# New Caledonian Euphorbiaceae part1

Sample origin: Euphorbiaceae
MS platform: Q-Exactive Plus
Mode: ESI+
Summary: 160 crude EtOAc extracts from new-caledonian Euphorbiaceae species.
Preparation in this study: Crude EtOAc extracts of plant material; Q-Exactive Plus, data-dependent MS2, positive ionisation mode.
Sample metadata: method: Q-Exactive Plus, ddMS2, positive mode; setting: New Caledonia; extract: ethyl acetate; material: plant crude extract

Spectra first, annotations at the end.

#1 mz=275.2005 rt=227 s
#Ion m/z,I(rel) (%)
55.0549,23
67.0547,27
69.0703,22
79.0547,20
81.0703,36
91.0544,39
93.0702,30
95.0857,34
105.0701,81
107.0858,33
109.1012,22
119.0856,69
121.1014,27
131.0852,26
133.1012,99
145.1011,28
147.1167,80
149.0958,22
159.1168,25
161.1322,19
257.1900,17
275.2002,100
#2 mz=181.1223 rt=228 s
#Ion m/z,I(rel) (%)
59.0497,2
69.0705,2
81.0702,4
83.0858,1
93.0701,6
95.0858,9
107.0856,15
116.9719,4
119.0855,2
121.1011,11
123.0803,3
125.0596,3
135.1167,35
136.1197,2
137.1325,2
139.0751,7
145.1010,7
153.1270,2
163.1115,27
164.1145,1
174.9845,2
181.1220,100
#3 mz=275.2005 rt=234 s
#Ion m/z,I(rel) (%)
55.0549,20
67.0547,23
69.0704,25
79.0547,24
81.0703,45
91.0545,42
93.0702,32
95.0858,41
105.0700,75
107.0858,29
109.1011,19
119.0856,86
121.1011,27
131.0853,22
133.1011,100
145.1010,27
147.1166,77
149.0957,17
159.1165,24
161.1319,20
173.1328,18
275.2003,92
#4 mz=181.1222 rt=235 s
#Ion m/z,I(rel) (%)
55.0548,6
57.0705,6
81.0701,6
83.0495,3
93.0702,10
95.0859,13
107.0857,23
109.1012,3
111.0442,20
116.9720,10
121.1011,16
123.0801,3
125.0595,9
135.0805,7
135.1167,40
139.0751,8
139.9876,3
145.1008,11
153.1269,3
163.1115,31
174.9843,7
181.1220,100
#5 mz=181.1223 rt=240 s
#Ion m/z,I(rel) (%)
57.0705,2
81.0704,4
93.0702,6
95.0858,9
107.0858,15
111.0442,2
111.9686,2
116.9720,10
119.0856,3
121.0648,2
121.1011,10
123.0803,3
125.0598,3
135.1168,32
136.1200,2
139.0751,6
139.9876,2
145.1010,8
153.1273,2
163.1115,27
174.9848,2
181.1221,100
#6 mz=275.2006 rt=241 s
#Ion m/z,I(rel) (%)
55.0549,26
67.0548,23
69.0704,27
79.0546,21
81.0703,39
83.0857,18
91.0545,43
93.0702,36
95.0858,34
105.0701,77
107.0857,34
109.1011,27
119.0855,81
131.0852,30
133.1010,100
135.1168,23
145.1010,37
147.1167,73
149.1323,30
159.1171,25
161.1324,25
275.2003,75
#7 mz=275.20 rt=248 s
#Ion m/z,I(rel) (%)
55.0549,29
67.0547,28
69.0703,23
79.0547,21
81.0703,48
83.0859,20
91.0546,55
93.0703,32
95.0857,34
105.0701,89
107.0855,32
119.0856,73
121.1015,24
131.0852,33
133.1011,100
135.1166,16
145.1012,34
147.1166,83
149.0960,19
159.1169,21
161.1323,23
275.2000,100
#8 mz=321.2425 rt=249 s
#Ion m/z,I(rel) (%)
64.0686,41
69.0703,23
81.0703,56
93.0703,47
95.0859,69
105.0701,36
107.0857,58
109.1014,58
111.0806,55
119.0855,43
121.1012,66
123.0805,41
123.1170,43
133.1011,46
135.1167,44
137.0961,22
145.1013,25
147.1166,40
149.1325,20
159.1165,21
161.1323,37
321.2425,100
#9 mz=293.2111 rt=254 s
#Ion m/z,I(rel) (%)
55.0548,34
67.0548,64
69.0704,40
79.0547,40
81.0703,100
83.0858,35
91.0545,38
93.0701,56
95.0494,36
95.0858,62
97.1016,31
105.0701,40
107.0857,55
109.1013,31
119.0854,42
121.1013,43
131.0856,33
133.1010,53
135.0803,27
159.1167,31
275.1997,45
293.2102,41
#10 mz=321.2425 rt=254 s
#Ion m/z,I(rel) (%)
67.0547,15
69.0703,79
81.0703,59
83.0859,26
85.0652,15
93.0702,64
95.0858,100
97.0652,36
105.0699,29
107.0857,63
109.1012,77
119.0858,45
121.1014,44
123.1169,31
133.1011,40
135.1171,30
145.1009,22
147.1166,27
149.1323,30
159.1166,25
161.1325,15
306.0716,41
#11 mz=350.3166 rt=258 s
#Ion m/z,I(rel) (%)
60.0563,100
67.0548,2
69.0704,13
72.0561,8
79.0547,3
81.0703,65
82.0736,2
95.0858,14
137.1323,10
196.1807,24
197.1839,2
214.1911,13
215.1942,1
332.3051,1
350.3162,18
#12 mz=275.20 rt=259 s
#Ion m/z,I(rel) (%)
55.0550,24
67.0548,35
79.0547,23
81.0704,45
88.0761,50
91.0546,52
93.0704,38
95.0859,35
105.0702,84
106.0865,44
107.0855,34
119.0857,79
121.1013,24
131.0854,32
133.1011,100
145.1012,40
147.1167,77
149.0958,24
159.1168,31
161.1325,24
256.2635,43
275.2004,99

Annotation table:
1 (275.2005): FA 18:4;O, C18H28O3, [M+H-H2O]+ (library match). The places of the oxygens and of any double bond are not determined.
Fragment ions: 275.2002 = precursor | 257.1900 = C18H25O+ | 161.1322 = C12H17+ | 159.1168 = C12H15+ | 149.0958 = C10H13O+ | 147.1167 = C11H15+ | 145.1011 = C11H13+ | 133.1012 = C10H13+ | 131.0852 = C10H11+ | 119.0856 = C9H11+ | 109.1012 = C8H13+ | 107.0858 = C8H11+ | 105.0701 = C8H9+ | 95.0857 = C7H11+ | 93.0702 = C7H9+ | 91.0544 = C7H7+ | 81.0703 = C6H9+ | 79.0547 = C6H7+ | 69.0703 = C5H9+ | 67.0547 = C5H7+ | 55.0549 = C4H7+
2 (181.1223): Dihydroactinidiolide, C11H16O2, [M+H]+, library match (level 2). SMILES CC1(C)CCCC2(C)OC(=O)C=C12.
Fragment ions: 181.1220 = precursor | 163.1115 = C11H15O+ | 153.1270 = C10H17O+ | 145.1010 = C11H13+ | 139.0751 = C8H11O2+ | 137.1325 = C10H17+ | 125.0596 = C7H9O2+ | 123.0803 = C8H11O+ | 119.0855 = C9H11+ | 107.0856 = C8H11+ | 95.0858 = C7H11+ | 93.0701 = C7H9+ | 83.0858 = C6H11+ | 81.0702 = C6H9+ | 69.0705 = C5H9+ | 59.0497 = C3H7O+
3 (275.2005): Not annotated.
4 (181.1222): Putatively Dihydroactinidiolide (C11H16O2, [M+H]+): CC1(C)CCCC2(C)OC(=O)C=C12.
Fragment ions: 181.1220 = precursor | 163.1115 = C11H15O+ | 153.1269 = C10H17O+ | 145.1008 = C11H13+ | 139.0751 = C8H11O2+ | 125.0595 = C7H9O2+ | 123.0801 = C8H11O+ | 111.0442 = C6H7O2+ | 109.1012 = C8H13+ | 107.0857 = C8H11+ | 95.0859 = C7H11+ | 93.0702 = C7H9+ | 81.0701 = C6H9+ | 57.0705 = C4H9+ | 55.0548 = C4H7+
5 (181.1223): [M+H]+, C11H16O2, CC1(C)CCCC2(C)OC(=O)C=C12, Dihydroactinidiolide [level 2].
Fragment ions: 181.1221 = precursor | 163.1115 = C11H15O+ | 153.1273 = C10H17O+ | 145.1010 = C11H13+ | 139.0751 = C8H11O2+ | 125.0598 = C7H9O2+ | 123.0803 = C8H11O+ | 121.0648 = C8H9O+ | 119.0856 = C9H11+ | 111.0442 = C6H7O2+ | 107.0858 = C8H11+ | 95.0858 = C7H11+ | 93.0702 = C7H9+ | 81.0704 = C6H9+ | 57.0705 = C4H9+
6 (275.2006): FA 18:4;O, C18H28O3, [M+H-H2O]+ (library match).
Fragment ions: 275.2003 = precursor | 161.1324 = C12H17+ | 159.1171 = C12H15+ | 147.1167 = C11H15+ | 145.1010 = C11H13+ | 133.1010 = C10H13+ | 131.0852 = C10H11+ | 119.0855 = C9H11+ | 109.1011 = C8H13+ | 107.0857 = C8H11+ | 105.0701 = C8H9+ | 95.0858 = C7H11+ | 93.0702 = C7H9+ | 91.0545 = C7H7+ | 83.0857 = C6H11+ | 81.0703 = C6H9+ | 79.0546 = C6H7+ | 69.0704 = C5H9+ | 67.0548 = C5H7+ | 55.0549 = C4H7+
7 (275.2000): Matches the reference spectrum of FA 18:4;O: C18H28O3, ion [M+H-H2O]+. Only the carbons, unsaturation and extra oxygens of the chain are known.
Fragment ions: 275.2000 = precursor | 161.1323 = C12H17+ | 159.1169 = C12H15+ | 149.0960 = C10H13O+ | 147.1166 = C11H15+ | 145.1012 = C11H13+ | 133.1011 = C10H13+ | 131.0852 = C10H11+ | 119.0856 = C9H11+ | 107.0855 = C8H11+ | 105.0701 = C8H9+ | 95.0857 = C7H11+ | 93.0703 = C7H9+ | 91.0546 = C7H7+ | 83.0859 = C6H11+ | 81.0703 = C6H9+ | 79.0547 = C6H7+ | 69.0703 = C5H9+ | 67.0547 = C5H7+ | 55.0549 = C4H7+
8 (321.2425): [M+H]+ of C20H32O3. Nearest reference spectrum Grindelic acid, CC1=CCC2C(C)(C)CCCC2(C)C12CCC(C)(CC(=O)O)O2; the fit is partial, so an isomer is as likely.
Fragment ions: 321.2425 = precursor | 161.1323 = C12H17+ | 159.1165 = C12H15+ | 149.1325 = C11H17+ | 147.1166 = C11H15+ | 145.1013 = C11H13+ | 137.0961 = C9H13O+ | 133.1011 = C10H13+ | 123.0805 = C8H11O+ | 119.0855 = C9H11+ | 111.0806 = C7H11O+ | 109.1014 = C8H13+ | 107.0857 = C8H11+ | 105.0701 = C8H9+ | 95.0859 = C7H11+ | 93.0703 = C7H9+ | 81.0703 = C6H9+ | 69.0703 = C5H9+
9 (293.2111): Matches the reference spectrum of FA 18:3;O2: C18H30O4, ion [M+H-H2O]+.
Fragment ions: 293.2102 = precursor | 159.1167 = C12H15+ | 135.0803 = C9H11O+ | 133.1010 = C10H13+ | 131.0856 = C10H11+ | 119.0854 = C9H11+ | 109.1013 = C8H13+ | 107.0857 = C8H11+ | 105.0701 = C8H9+ | 97.1016 = C7H13+ | 95.0858 = C7H11+ | 95.0494 = C6H7O+ | 93.0701 = C7H9+ | 91.0545 = C7H7+ | 83.0858 = C6H11+ | 81.0703 = C6H9+ | 79.0547 = C6H7+ | 69.0704 = C5H9+ | 67.0548 = C5H7+ | 55.0548 = C4H7+
10 (321.2425): Formula C20H32O3, ion [M+H]+. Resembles Grindelic acid (CC1=CCC2C(C)(C)CCCC2(C)C12CCC(C)(CC(=O)O)O2) but not peak for peak; possibly an isomer. Ambiguous: 6-Oxocativic acid (CC1=CC(=O)C2C(C)(C)CCCC2(C)C1CCC(C)CC(=O)O) fits too.
Fragment ions: 161.1325 = C12H17+ | 159.1166 = C12H15+ | 149.1323 = C11H17+ | 147.1166 = C11H15+ | 145.1009 = C11H13+ | 133.1011 = C10H13+ | 119.0858 = C9H11+ | 109.1012 = C8H13+ | 107.0857 = C8H11+ | 105.0699 = C8H9+ | 97.0652 = C6H9O+ | 95.0858 = C7H11+ | 93.0702 = C7H9+ | 85.0652 = C5H9O+ | 83.0859 = C6H11+ | 81.0703 = C6H9+ | 69.0703 = C5H9+ | 67.0547 = C5H7+
11 (350.3166): Unassigned.
12 (275.2000): FA 18:4;O, C18H28O3, [M+H-H2O]+ (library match).
Fragment ions: 275.2004 = precursor | 161.1325 = C12H17+ | 159.1168 = C12H15+ | 149.0958 = C10H13O+ | 147.1167 = C11H15+ | 145.1012 = C11H13+ | 133.1011 = C10H13+ | 131.0854 = C10H11+ | 119.0857 = C9H11+ | 107.0855 = C8H11+ | 105.0702 = C8H9+ | 95.0859 = C7H11+ | 93.0704 = C7H9+ | 91.0546 = C7H7+ | 81.0704 = C6H9+ | 79.0547 = C6H7+ | 67.0548 = C5H7+ | 55.0550 = C4H7+
